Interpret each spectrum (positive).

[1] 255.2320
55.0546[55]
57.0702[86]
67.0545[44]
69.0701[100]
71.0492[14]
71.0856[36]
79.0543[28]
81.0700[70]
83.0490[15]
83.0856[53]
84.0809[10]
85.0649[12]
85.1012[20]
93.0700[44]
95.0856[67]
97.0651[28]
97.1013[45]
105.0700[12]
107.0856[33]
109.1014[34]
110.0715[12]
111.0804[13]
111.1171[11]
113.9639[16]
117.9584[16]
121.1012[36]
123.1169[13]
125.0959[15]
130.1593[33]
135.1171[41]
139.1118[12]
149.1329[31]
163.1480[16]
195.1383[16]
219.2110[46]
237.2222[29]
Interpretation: Fragments: 95.0856 C7H11+, 83.0856 C6H11+, 81.0700 C6H9+, 69.0701 C5H9+, 57.0702 C4H9+, 55.0546 C4H7+. [M+H-H2O]+ of 16-hydroxypalmitic acid (C16H32O3); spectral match. O=C(O)CCCCCCCCCCCCCCCO Lipid shorthand: FA 16:0;O. The spectrum does not place double bonds or branches. (Lipids and lipid-like molecules > Fatty Acyls). Eluted at 392 s.

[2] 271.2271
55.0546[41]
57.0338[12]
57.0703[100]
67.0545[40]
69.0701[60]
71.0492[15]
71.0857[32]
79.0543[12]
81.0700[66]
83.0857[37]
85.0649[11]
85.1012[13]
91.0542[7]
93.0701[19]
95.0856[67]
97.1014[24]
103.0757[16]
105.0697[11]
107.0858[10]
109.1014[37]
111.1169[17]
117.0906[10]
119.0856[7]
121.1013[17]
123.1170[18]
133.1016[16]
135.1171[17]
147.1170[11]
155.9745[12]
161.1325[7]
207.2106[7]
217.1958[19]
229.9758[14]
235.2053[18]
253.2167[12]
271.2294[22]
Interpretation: Fragments: 95.0856 C7H11+, 57.0703 C4H9+. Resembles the [M+H-H2O]+ spectrum of MG 18:1 (m/z 339.2894); the precursor differs by -C5H8. That gives C16H31O3+. The link is tentative. Eluted at 392 s.

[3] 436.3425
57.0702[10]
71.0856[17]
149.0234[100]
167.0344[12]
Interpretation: Likely formula C26H42O4 ([M+NH4]+, ion C26H46NO4+). Likely class: Benzene and substituted derivatives. (p = 0.98). Eluted at 393 s.

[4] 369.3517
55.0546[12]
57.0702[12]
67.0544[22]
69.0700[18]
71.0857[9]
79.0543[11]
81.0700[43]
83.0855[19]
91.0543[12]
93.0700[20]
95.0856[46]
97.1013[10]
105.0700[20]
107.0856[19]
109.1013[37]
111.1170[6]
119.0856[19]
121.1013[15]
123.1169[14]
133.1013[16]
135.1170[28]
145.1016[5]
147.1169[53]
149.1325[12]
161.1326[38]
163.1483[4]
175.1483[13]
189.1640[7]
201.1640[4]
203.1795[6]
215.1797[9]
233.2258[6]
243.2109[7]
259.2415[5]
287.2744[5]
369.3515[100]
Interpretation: Assigned ions: 161.1326 C12H17+, 147.1169 C11H15+, 95.0856 C7H11+, 81.0700 C6H9+. Composition C27H45+; not identified further. Likely class: Steroids and steroid derivatives. (p = 1.00). Eluted at 395 s.

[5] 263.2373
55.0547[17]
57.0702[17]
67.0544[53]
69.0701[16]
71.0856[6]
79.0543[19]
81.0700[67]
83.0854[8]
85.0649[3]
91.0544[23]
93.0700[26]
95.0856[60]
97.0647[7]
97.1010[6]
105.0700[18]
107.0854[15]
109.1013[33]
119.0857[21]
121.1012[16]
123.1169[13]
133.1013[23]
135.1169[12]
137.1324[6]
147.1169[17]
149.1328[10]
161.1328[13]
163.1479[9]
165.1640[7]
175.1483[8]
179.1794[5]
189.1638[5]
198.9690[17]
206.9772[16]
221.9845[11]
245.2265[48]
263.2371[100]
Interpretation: Fragment formulas: 245.2265 C18H29+, 109.1013 C8H13+, 95.0856 C7H11+, 93.0700 C7H9+, 81.0700 C6H9+, 67.0544 C5H7+. Composition C18H31O+; not identified further. Likely class: Fatty Acyls. (p = 1.00). Eluted at 396 s.

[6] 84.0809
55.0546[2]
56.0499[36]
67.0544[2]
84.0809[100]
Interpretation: Assigned ions: 67.0544 C5H7+, 56.0499 C3H6N+, 55.0546 C4H7+. Composition C5H10N+; not identified further. (p = 1.00). Eluted at 398 s.

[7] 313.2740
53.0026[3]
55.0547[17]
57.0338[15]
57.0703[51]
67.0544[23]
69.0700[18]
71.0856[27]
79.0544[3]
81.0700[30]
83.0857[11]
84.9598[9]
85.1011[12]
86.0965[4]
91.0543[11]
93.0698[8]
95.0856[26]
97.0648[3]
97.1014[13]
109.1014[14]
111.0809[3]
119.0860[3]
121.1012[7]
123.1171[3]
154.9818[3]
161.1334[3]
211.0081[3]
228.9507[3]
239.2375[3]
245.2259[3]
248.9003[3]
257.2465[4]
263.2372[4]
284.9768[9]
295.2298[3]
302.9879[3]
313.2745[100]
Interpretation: Peaks explained: 95.0856 C7H11+, 81.0700 C6H9+, 71.0856 C5H11+, 69.0700 C5H9+, 67.0544 C5H7+, 57.0703 C4H9+. Composition C19H37O3+; not identified further. Likely class: Glycerolipids. (p = 1.00). Eluted at 399 s.

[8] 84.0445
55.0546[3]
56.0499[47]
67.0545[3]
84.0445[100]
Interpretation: Composition C4H6NO+; not identified further. Possibly formed in the source. (p = 0.99). Eluted at 400 s.

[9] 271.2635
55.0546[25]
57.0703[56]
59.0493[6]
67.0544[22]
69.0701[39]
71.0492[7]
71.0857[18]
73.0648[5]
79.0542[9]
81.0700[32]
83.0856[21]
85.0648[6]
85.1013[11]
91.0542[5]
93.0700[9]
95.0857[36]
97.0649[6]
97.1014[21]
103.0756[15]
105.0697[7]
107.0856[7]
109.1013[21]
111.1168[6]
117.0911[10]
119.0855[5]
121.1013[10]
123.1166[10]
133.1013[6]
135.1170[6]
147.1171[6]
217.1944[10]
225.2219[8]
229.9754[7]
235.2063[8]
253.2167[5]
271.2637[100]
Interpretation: Fragment formulas: 95.0857 C7H11+, 81.0700 C6H9+, 69.0701 C5H9+, 57.0703 C4H9+. Likely formula C17H34O2 ([M+H]+, ion C17H35O2+). Likely class: Fatty Acyls. (p = 0.98). Eluted at 401 s.

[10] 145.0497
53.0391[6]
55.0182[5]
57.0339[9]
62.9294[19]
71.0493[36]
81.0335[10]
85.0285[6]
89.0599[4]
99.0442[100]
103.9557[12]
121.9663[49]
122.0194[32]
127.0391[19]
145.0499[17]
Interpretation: Main product ions: 127.0391 C6H7O3+, 99.0442 C5H7O2+, 85.0285 C4H5O2+, 81.0335 C5H5O+, 71.0493 C4H7O+, 57.0339 C3H5O+. Composition C6H9O4+; not identified further. (p = 0.99). Eluted at 401 s.

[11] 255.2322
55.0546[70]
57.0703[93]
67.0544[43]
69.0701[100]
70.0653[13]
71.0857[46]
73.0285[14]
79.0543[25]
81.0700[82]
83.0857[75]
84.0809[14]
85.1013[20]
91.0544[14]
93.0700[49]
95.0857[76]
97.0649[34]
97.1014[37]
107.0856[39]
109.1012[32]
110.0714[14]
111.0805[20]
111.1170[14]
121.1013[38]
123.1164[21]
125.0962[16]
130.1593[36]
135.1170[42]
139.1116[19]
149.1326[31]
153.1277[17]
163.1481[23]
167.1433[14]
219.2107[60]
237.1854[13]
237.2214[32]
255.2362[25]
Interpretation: Assigned ions: 95.0857 C7H11+, 83.0857 C6H11+, 81.0700 C6H9+, 69.0701 C5H9+, 57.0703 C4H9+, 55.0546 C4H7+. [M+H-H2O]+, C16H32O3, O=C(O)CCCCCCCCCCCCCCCO, 16-hydroxypalmitic acid [level 2] In shorthand, FA 16:0;O. Branching and double-bond position are not determined by this spectrum. Compound class: Lipids and lipid-like molecules > Fatty Acyls. Eluted at 403 s.

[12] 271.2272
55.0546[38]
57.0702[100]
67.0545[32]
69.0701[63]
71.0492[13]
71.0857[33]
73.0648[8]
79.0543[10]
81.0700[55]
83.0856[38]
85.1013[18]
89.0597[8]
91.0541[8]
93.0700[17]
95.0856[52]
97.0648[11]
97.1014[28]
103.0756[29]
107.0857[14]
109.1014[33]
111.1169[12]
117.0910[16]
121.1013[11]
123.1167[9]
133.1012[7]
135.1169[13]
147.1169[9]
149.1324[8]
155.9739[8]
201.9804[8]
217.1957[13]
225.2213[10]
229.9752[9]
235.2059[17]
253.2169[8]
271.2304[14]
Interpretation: Fragments: 95.0856 C7H11+, 81.0700 C6H9+, 69.0701 C5H9+, 57.0702 C4H9+. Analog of FA 14:1; mass difference +44.0262, +C2H4O. That gives C16H30O3 ([M+H]+). The scaffold is a hypothesis. Eluted at 405 s.

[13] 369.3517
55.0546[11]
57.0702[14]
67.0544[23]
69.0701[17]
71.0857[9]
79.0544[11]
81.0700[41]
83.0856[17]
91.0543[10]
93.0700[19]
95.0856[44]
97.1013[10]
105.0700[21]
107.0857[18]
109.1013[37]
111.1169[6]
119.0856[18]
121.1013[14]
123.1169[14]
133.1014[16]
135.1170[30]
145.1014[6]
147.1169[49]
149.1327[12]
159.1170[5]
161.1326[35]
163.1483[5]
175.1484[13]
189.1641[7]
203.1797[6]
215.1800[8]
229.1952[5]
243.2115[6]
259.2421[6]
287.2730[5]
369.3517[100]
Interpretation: Main product ions: 161.1326 C12H17+, 147.1169 C11H15+, 135.1170 C10H15+, 109.1013 C8H13+, 95.0856 C7H11+, 81.0700 C6H9+. Composition C27H45+; not identified further. Likely class: Steroids and steroid derivatives. (p = 1.00). Eluted at 406 s.

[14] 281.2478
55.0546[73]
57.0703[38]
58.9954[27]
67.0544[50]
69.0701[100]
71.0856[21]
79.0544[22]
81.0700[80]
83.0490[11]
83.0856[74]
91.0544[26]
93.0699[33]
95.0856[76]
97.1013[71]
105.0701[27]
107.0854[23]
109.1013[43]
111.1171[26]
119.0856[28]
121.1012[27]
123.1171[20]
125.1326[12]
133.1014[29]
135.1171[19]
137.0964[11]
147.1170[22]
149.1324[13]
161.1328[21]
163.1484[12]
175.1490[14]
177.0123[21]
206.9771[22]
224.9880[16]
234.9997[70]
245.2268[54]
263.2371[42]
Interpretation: Composition C18H33O2+; not identified further. Likely class: Fatty Acyls. (p = 1.00). Eluted at 406 s.

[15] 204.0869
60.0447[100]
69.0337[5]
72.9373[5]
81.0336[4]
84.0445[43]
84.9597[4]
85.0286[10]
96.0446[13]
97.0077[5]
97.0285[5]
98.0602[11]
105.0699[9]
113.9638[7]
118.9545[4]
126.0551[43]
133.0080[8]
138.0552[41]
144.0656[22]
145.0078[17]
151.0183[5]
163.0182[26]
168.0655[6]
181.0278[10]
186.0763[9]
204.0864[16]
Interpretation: Fragments: 144.0656 C6H10NO3+, 138.0552 C7H8NO2+, 126.0551 C6H8NO2+, 96.0446 C5H6NO+, 84.0445 C4H6NO+, 60.0447 C2H6NO+. Composition C8H14NO5+; not identified further. Likely class: Organooxygen compounds. (p = 1.00). Eluted at 409 s.

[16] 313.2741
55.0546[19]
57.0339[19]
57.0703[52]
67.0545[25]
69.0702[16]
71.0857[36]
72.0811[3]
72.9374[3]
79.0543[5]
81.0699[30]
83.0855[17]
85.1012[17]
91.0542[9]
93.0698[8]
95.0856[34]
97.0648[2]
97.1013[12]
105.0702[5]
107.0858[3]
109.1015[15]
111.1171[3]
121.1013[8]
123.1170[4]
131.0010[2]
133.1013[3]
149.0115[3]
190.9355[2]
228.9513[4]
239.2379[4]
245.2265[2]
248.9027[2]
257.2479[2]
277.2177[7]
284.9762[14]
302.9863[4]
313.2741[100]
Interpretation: Fragments: 95.0856 C7H11+, 81.0699 C6H9+, 71.0857 C5H11+, 67.0545 C5H7+, 57.0703 C4H9+, 57.0339 C3H5O+. Composition C19H37O3+; not identified further. Likely class: Glycerolipids. (p = 1.00). Eluted at 410 s.

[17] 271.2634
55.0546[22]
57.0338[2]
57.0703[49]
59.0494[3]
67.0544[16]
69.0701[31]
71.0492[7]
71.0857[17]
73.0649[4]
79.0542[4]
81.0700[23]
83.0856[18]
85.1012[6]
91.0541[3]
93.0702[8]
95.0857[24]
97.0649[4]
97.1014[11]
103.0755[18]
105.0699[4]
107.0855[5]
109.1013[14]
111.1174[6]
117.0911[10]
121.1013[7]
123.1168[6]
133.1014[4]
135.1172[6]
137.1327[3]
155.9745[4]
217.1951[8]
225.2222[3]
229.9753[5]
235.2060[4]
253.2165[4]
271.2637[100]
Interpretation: Assigned ions: 95.0857 C7H11+, 69.0701 C5H9+, 57.0703 C4H9+. Likely formula C17H34O2 ([M+H]+, ion C17H35O2+). Likely class: Fatty Acyls. (p = 0.98). Eluted at 411 s.

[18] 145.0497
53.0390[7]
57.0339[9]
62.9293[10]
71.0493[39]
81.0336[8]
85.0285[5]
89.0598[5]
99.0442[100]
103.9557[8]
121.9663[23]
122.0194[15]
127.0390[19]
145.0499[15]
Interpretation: Assigned ions: 127.0390 C6H7O3+, 99.0442 C5H7O2+, 71.0493 C4H7O+. Composition C6H9O4+; not identified further. (p = 1.00). Eluted at 412 s.

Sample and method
Organism: Mus musculus
MS platform: Q Exactive
Health: healthy
Treatment: uninfected control
Time: 12 days post infection
Method: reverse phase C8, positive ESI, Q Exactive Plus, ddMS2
Setting: 7.5 cm from anus
Material: large intestine tissue
Data set: Mice GIMap Large-Intestine Positive
